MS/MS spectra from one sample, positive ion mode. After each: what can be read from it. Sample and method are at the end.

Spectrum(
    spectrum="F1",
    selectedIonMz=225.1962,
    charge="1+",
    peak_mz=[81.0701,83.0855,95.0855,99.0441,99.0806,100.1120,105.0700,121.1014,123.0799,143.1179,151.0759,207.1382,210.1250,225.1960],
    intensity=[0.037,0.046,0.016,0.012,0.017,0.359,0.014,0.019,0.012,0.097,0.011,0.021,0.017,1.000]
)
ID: Best structure, with high confidence: Dicyclohexylurea, O=C(NC1CCCCC1)NC1CCCCC1 (C13H24N2O, [M+H]+). Eluted at 510 s.
Structure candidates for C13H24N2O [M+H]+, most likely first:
Dicyclohexylurea, O=C(NC1CCCCC1)NC1CCCCC1: 95%
something else: 5%
Annotated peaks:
225.1960 precursor
143.1179 C7H15N2O+ from *NC(=O)NC1CCCCC1
121.1014 C9H13+
100.1120 C6H14N+ from *NC1CCCCC1
99.0806 C6H11O+
95.0855 C7H11+
83.0855 C6H11+ from *C1CCCCC1
81.0701 C6H9+

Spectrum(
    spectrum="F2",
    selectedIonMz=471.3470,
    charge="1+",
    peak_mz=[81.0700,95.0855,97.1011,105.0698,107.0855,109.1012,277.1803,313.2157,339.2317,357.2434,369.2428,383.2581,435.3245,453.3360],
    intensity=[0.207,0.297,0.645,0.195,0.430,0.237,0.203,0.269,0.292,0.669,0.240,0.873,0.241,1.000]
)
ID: The ion is C30H47O4+. Eluted at 511 s.
Annotated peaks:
453.3360 C30H45O3+ loss of H2O
435.3245 C30H43O2+ loss of 2 H2O
383.2581 C25H35O3+ loss of C5H12O
369.2428 C24H33O3+
357.2434 C23H33O3+
339.2317 C23H31O2+
313.2157 C21H29O2+
277.1803 C17H25O3+
109.1012 C8H13+
107.0855 C8H11+
105.0698 C8H9+
97.1011 C7H13+
95.0855 C7H11+
81.0700 C6H9+

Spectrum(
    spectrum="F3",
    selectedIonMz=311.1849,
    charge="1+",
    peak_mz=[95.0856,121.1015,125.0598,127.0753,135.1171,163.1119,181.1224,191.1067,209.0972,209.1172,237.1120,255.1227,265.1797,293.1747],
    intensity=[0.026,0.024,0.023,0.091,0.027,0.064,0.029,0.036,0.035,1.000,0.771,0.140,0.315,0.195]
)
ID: The ion is C17H27O5+. Eluted at 511 s.
Annotated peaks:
293.1747 C17H25O4+ loss of H2O
265.1797 C16H25O3+ loss of CH2O2
255.1227 C13H19O5+ loss of C4H8
237.1120 C13H17O4+ loss of C4H10O
209.1172 C12H17O3+
163.1119 C11H15O+
127.0753 C7H11O2+

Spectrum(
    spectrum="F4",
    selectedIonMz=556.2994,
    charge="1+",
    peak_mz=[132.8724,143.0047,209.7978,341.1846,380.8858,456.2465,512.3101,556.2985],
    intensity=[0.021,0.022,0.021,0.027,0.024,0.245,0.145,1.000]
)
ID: No annotation. Eluted at 513 s.

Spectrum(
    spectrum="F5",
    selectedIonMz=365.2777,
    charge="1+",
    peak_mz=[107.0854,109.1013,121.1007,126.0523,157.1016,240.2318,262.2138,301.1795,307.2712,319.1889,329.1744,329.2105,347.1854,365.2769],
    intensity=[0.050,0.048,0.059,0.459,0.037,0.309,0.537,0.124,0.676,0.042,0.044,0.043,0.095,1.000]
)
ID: Lauramidopropyl betaine, CCCCCCCCCCCC(=O)NCCC[N+](C)(C)CC(=O)[O-] or a close isomer (C19H38N2O3, [M+Na]+). Class: Carboxylic acids and derivatives. Eluted at 513 s.
Structure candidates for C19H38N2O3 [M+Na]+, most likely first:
Lauramidopropyl betaine, CCCCCCCCCCCC(=O)NCCC[N+](C)(C)CC(=O)[O-]: 91%
something else: 9%
Annotated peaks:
365.2769 precursor
307.2712 C17H36N2NaO+ loss of C2H2O2
262.2138 C15H29NNaO+
240.2318 C15H30NO+
157.1016 C12H13+
126.0523 C4H9NNaO2+
121.1007 C9H13+
109.1013 C8H13+
107.0854 C8H11+

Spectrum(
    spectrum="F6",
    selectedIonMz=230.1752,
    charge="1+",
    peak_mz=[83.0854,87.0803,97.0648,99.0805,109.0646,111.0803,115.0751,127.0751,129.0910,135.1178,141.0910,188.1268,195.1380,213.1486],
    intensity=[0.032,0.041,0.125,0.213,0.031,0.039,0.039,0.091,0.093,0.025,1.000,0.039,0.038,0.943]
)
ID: Ion C12H24NO3+, likely [M+NH4]+ of C12H20O3; structure open. Eluted at 517 s.
Annotated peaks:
213.1486 C12H21O3+ loss of NH3
141.0910 C8H13O2+ loss of C4H11NO
129.0910 C7H13O2+
127.0751 C7H11O2+
99.0805 C6H11O+
97.0648 C6H9O+
87.0803 C5H11O+

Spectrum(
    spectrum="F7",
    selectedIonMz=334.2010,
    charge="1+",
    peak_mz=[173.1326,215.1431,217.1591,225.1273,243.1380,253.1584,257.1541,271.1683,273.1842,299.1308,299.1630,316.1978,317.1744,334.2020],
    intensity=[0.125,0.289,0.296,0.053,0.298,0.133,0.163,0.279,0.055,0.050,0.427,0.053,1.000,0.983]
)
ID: Ion C19H28NO4+, likely [M+NH4]+ of C19H24O4; structure open. Eluted at 521 s.
Annotated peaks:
334.2020 precursor
317.1744 C19H25O4+ loss of NH3
273.1842 C18H25O2+ loss of CH3NO2
271.1683 C18H23O2+ loss of CH5NO2
257.1541 C17H21O2+ loss of C2H7NO2
253.1584 C18H21O+ loss of CH7NO3
243.1380 C16H19O2+ loss of C3H9NO2
225.1273 C16H17O+
217.1591 C15H21O+
215.1431 C15H19O+
173.1326 C13H17+

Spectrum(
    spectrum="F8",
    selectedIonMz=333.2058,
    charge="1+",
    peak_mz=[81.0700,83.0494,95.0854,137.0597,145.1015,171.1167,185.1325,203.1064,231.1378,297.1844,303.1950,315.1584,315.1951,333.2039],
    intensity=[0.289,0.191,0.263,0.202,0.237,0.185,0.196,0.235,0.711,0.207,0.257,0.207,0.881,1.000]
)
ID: Unassigned. Eluted at 523 s.

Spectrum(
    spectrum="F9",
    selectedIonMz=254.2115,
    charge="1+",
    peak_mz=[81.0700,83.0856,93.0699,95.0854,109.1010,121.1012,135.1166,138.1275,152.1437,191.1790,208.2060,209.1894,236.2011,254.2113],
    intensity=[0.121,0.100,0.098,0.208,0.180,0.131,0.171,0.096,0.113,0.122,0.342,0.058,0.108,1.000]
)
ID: The ion is C15H28NO2+. Eluted at 529 s.
Annotated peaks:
254.2113 precursor
236.2011 C15H26NO+ loss of H2O
209.1894 C14H25O+ loss of CH3NO
208.2060 C14H26N+ loss of CH2O2
191.1790 C14H23+ loss of CH5NO2
152.1437 C10H18N+
138.1275 C9H16N+
135.1166 C10H15+
121.1012 C9H13+
109.1010 C8H13+
95.0854 C7H11+
93.0699 C7H9+
83.0856 C6H11+
81.0700 C6H9+

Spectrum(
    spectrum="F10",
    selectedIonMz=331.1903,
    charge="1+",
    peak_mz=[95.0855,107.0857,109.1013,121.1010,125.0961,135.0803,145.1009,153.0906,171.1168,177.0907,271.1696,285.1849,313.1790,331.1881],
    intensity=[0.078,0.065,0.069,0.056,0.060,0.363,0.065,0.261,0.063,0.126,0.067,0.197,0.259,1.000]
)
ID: No confident match or formula. Eluted at 529 s.

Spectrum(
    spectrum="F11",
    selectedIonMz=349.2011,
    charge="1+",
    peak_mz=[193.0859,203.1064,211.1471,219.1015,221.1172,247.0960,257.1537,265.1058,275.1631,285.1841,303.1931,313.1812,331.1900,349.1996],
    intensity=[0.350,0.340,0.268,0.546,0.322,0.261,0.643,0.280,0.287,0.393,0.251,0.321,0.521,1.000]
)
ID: The ion is C20H29O5+. Eluted at 532 s.
Annotated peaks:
349.1996 precursor
331.1900 C20H27O4+ loss of H2O
285.1841 C19H25O2+ loss of CH2O2 + H2O
275.1631 C17H23O3+ loss of C3H6O2
257.1537 C17H21O2+ loss of C3H8O3
247.0960 C14H15O4+
221.1172 C13H17O3+
219.1015 C13H15O3+
211.1471 C16H19+
203.1064 C13H15O2+
193.0859 C11H13O3+

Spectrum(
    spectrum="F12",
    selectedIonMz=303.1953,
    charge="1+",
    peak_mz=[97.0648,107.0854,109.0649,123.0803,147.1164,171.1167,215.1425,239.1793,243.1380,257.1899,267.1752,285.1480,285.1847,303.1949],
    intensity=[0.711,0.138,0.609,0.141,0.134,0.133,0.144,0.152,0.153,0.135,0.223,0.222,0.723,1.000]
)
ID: The ion is C19H27O3+. Co-elutes with F11, which gives this ion as a fragment: possibly formed in the source. Eluted at 533 s.
Annotated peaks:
303.1949 precursor
285.1847 C19H25O2+ loss of H2O
267.1752 C19H23O+ loss of 2 H2O
257.1899 C18H25O+ loss of CH2O2
243.1380 C16H19O2+ loss of C3H8O
239.1793 C18H23+ loss of CH2O2 + H2O
215.1425 C15H19O+ loss of C4H8O2
171.1167 C13H15+
147.1164 C11H15+
123.0803 C8H11O+
109.0649 C7H9O+
107.0854 C8H11+
97.0648 C6H9O+

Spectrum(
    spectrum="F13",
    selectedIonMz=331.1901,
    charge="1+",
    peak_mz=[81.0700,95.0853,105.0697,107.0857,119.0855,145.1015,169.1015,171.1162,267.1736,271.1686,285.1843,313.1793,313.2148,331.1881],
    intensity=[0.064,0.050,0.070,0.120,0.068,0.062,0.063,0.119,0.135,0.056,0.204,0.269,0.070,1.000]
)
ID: No confident match or formula. Eluted at 535 s.

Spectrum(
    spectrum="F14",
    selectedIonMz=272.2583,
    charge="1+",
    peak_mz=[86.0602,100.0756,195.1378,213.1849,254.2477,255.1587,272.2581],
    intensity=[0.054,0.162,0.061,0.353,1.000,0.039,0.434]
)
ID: The ion is C16H34NO2+. Eluted at 540 s.
Annotated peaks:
272.2581 precursor
254.2477 C16H32NO+ loss of H2O
213.1849 C13H25O2+ loss of C3H9N
100.0756 C5H10NO+
86.0602 C4H8NO+

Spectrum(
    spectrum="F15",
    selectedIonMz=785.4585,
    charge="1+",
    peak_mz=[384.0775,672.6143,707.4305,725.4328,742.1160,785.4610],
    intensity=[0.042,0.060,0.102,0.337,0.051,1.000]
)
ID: Unassigned. Eluted at 543 s.

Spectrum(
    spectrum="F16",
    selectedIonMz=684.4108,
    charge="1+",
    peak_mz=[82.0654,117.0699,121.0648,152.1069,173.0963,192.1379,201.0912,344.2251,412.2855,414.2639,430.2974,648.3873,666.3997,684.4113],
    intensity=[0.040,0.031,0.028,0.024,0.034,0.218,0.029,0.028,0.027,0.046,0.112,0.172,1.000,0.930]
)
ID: No confident match or formula. Eluted at 545 s.

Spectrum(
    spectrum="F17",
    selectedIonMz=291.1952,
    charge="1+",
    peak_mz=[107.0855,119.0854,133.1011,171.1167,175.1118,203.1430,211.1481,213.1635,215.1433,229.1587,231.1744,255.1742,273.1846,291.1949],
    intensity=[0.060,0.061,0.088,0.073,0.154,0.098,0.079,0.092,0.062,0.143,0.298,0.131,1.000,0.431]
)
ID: Ion C18H27O3+, likely [M+H]+ of C18H26O3; structure open. Eluted at 546 s.
Annotated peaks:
291.1949 precursor
273.1846 C18H25O2+ loss of H2O
255.1742 C18H23O+ loss of 2 H2O
231.1744 C16H23O+ loss of C2H4O2
229.1587 C16H21O+ loss of C2H6O2
215.1433 C15H19O+ loss of C3H8O2
213.1635 C16H21+ loss of C2H6O3
211.1481 C16H19+ loss of C2H8O3
203.1430 C14H19O+ loss of C4H8O2
175.1118 C12H15O+
171.1167 C13H15+
133.1011 C10H13+
119.0854 C9H11+
107.0855 C8H11+

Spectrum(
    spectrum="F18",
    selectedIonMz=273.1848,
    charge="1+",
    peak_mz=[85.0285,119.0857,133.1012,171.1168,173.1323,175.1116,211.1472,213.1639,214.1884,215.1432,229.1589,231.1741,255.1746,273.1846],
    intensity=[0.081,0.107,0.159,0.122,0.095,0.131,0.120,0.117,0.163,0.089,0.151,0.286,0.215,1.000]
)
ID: The ion is C18H25O2+. Eluted at 546 s.
Annotated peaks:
273.1846 precursor
255.1746 C18H23O+ loss of H2O
231.1741 C16H23O+ loss of C2H2O
229.1589 C16H21O+ loss of C2H4O
215.1432 C15H19O+ loss of C3H6O
213.1639 C16H21+ loss of C2H4O2
211.1472 C16H19+ loss of C2H6O2
175.1116 C12H15O+ loss of C6H10O
173.1323 C13H17+
171.1168 C13H15+
133.1012 C10H13+
119.0857 C9H11+
85.0285 C4H5O2+

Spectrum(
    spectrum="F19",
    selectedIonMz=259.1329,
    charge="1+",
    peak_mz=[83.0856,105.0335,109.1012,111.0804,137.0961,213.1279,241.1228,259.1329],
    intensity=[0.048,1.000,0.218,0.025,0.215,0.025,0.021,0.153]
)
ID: The ion is C16H19O3+. Eluted at 548 s.
Annotated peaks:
259.1329 precursor
137.0961 C9H13O+
109.1012 C8H13+
105.0335 C7H5O+
83.0856 C6H11+

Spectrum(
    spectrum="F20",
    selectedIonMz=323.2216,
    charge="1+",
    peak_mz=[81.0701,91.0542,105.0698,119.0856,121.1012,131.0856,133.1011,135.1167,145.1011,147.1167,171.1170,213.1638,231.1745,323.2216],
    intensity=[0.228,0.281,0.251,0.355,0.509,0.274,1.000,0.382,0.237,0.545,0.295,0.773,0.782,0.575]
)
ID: The ion is C19H31O4+. Eluted at 559 s.
Annotated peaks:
323.2216 precursor
231.1745 C16H23O+ loss of C3H8O3
213.1638 C16H21+
171.1170 C13H15+
147.1167 C11H15+
145.1011 C11H13+
135.1167 C10H15+
133.1011 C10H13+
131.0856 C10H11+
121.1012 C9H13+
119.0856 C9H11+
105.0698 C8H9+
91.0542 C7H7+
81.0701 C6H9+

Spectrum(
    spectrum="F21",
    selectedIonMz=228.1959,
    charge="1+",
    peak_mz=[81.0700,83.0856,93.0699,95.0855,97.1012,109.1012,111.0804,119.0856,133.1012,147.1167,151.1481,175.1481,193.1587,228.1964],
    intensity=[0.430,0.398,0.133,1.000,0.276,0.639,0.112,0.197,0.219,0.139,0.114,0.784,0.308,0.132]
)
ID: The ion is C13H26NO2+. Eluted at 561 s.
Annotated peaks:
228.1964 precursor
193.1587 C13H21O+ loss of H2O + NH3
175.1481 C13H19+ loss of 2 H2O + NH3
151.1481 C11H19+ loss of C2H7NO2
147.1167 C11H15+ loss of C2H11NO2
133.1012 C10H13+ loss of C3H13NO2
119.0856 C9H11+
111.0804 C7H11O+
109.1012 C8H13+
97.1012 C7H13+
95.0855 C7H11+
93.0699 C7H9+
83.0856 C6H11+
81.0700 C6H9+

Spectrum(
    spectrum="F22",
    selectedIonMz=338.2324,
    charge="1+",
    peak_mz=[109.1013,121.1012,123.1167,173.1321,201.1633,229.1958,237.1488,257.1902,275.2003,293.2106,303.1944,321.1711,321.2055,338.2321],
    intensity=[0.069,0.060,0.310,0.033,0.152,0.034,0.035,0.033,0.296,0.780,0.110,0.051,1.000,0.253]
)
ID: Ion C19H32NO4+, likely [M+NH4]+ of C19H28O4; structure open. Eluted at 561 s.
Annotated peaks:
338.2321 precursor
321.2055 C19H29O4+ loss of NH3
303.1944 C19H27O3+ loss of H2O + NH3
293.2106 C18H29O3+ loss of CH3NO
275.2003 C18H27O2+ loss of CH5NO2
201.1633 C15H21+
123.1167 C9H15+
121.1012 C9H13+
109.1013 C8H13+

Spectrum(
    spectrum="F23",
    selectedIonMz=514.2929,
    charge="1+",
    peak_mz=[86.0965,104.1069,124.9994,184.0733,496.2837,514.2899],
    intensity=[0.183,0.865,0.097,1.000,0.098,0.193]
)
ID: LPC 18:5, C26H44NO7P, [M+H]+; lysophosphatidylcholine by its class-specific fragments. Eluted at 564 s.
Annotated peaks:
514.2899 precursor
496.2837 C26H43NO6P+ loss of H2O
184.0733 C5H15NO4P+
124.9994 C2H6O4P+
104.1069 C5H14NO+
86.0965 C5H12N+

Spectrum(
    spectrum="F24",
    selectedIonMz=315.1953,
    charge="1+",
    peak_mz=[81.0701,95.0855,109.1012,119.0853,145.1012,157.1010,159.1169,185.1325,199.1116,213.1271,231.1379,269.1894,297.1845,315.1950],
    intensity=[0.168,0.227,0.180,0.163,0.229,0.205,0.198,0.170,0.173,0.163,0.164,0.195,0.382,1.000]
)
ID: The ion is C20H27O3+. Eluted at 564 s.
Annotated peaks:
315.1950 precursor
297.1845 C20H25O2+ loss of H2O
269.1894 C19H25O+ loss of CH2O2
231.1379 C15H19O2+ loss of C5H8O
213.1271 C15H17O+
199.1116 C14H15O+
185.1325 C14H17+
159.1169 C12H15+
157.1010 C12H13+
145.1012 C11H13+
119.0853 C9H11+
109.1012 C8H13+
95.0855 C7H11+
81.0701 C6H9+

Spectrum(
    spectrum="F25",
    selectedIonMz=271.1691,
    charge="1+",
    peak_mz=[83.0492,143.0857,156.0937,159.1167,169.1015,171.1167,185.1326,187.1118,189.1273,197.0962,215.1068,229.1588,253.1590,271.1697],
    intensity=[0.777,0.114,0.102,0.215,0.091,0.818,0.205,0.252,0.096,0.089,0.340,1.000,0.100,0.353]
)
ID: The ion is C18H23O2+. Eluted at 566 s.
Annotated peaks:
271.1697 precursor
253.1590 C18H21O+ loss of H2O
229.1588 C16H21O+ loss of C2H2O
215.1068 C14H15O2+ loss of C4H8
197.0962 C14H13O+ loss of C4H10O
189.1273 C13H17O+ loss of C5H6O
187.1118 C13H15O+ loss of C5H8O
185.1326 C14H17+ loss of C4H6O2
171.1167 C13H15+
169.1015 C13H13+
159.1167 C12H15+
156.0937 C12H12+•
143.0857 C11H11+
83.0492 C5H7O+

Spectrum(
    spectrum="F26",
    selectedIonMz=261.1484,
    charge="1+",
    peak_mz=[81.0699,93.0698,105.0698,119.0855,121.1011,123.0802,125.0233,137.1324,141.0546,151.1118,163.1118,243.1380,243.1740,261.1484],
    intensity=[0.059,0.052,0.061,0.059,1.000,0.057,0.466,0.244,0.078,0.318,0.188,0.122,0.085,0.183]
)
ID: The ion is C16H21O3+. Eluted at 567 s.
Annotated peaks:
261.1484 precursor
243.1380 C16H19O2+ loss of H2O
163.1118 C11H15O+ loss of C5H6O2
151.1118 C10H15O+
141.0546 C7H9O3+
137.1324 C10H17+
125.0233 C6H5O3+
123.0802 C8H11O+
121.1011 C9H13+
119.0855 C9H11+
105.0698 C8H9+
93.0698 C7H9+
81.0699 C6H9+

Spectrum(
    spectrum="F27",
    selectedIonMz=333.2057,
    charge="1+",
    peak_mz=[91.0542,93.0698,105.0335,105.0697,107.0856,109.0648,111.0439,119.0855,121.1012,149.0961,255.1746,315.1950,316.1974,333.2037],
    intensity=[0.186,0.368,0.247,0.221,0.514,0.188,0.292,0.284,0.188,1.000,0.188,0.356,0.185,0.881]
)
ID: Unassigned. Eluted at 567 s.

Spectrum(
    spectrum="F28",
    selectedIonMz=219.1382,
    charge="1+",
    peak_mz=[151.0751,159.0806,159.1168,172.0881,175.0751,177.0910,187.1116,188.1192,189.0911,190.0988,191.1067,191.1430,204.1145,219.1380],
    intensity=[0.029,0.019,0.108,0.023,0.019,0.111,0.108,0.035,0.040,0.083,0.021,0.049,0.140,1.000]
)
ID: The ion is C14H19O2+. Eluted at 569 s.
Annotated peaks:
219.1380 precursor
204.1145 C13H16O2+•
191.1430 C13H19O+ loss of CO
191.1067 C12H15O2+ loss of C2H4
190.0988 C12H14O2+•
189.0911 C12H13O2+ loss of C2H6
188.1192 C13H16O+•
187.1116 C13H15O+ loss of CH4O
177.0910 C11H13O2+ loss of C3H6
175.0751 C11H11O2+ loss of C3H8
172.0881 C12H12O+•
159.1168 C12H15+ loss of C2H4O2
159.0806 C11H11O+ loss of C3H8O
151.0751 C9H11O2+ loss of C5H8

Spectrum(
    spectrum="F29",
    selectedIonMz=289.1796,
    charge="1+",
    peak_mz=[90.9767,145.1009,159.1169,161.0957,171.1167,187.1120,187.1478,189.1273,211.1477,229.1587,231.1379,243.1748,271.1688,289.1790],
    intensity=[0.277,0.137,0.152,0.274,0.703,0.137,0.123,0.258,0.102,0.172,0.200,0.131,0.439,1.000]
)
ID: The ion is C18H25O3+. May be an in-source fragment. Eluted at 571 s.
Annotated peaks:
289.1790 precursor
271.1688 C18H23O2+ loss of H2O
243.1748 C17H23O+ loss of CH2O2
231.1379 C15H19O2+ loss of C3H6O
229.1587 C16H21O+ loss of C2H4O2
211.1477 C16H19+ loss of C2H6O3
189.1273 C13H17O+
187.1478 C14H19+
187.1120 C13H15O+
171.1167 C13H15+
161.0957 C11H13O+
159.1169 C12H15+
145.1009 C11H13+

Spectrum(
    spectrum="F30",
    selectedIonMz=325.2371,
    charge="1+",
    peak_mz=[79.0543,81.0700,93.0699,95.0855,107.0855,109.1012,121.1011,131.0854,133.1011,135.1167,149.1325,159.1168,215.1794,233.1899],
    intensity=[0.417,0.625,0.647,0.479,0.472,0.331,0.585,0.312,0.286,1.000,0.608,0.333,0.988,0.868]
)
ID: The ion is C19H33O4+. Eluted at 571 s.
Annotated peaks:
233.1899 C16H25O+ loss of C3H8O3
215.1794 C16H23+
159.1168 C12H15+
149.1325 C11H17+
135.1167 C10H15+
133.1011 C10H13+
131.0854 C10H11+
121.1011 C9H13+
109.1012 C8H13+
107.0855 C8H11+
95.0855 C7H11+
93.0699 C7H9+
81.0700 C6H9+
79.0543 C6H7+

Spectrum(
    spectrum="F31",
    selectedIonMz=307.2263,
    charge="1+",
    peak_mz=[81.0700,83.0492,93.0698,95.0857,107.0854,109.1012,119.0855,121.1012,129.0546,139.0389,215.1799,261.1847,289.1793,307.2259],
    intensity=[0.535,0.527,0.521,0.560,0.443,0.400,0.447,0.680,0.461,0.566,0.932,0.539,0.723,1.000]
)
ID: The ion is C19H31O3+. Eluted at 572 s.
Annotated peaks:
307.2259 precursor
261.1847 C17H25O2+ loss of C2H6O
215.1799 C16H23+ loss of C3H8O3
139.0389 C7H7O3+
129.0546 C6H9O3+
121.1012 C9H13+
119.0855 C9H11+
109.1012 C8H13+
107.0854 C8H11+
95.0857 C7H11+
93.0698 C7H9+
83.0492 C5H7O+
81.0700 C6H9+

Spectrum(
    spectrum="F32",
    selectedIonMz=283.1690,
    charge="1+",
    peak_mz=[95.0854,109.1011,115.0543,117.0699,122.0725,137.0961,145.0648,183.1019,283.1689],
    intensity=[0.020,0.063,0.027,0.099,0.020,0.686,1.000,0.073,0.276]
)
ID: Ion C19H23O2+, likely [M+H]+ of C19H22O2; structure open. Eluted at 580 s.
Annotated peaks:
283.1689 precursor
145.0648 C10H9O+
137.0961 C9H13O+
117.0699 C9H9+
109.1011 C8H13+

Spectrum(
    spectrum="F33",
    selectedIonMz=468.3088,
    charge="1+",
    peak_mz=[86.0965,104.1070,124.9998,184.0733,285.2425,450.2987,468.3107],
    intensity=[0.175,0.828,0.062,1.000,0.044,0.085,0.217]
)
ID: [M+H]+ of LPC 14:0, C22H46NO7P (rule-based lipid annotation). Eluted at 582 s.
Annotated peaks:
468.3107 precursor
450.2987 C22H45NO6P+ loss of H2O
285.2425 C17H33O3+
184.0733 C5H15NO4P+
124.9998 C2H6O4P+
104.1070 C5H14NO+
86.0965 C5H12N+

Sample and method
Source given for the study: environmental samples
Acquired on: Q Exactive
Preparation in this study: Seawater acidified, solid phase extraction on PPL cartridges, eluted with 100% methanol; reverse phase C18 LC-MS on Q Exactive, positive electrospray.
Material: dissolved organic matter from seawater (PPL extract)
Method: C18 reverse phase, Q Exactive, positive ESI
Extract: solid phase extraction (PPL), methanol
Study: Lab ETNP 2017 and 2018
Tags: DOM, marine metabolomes
Repository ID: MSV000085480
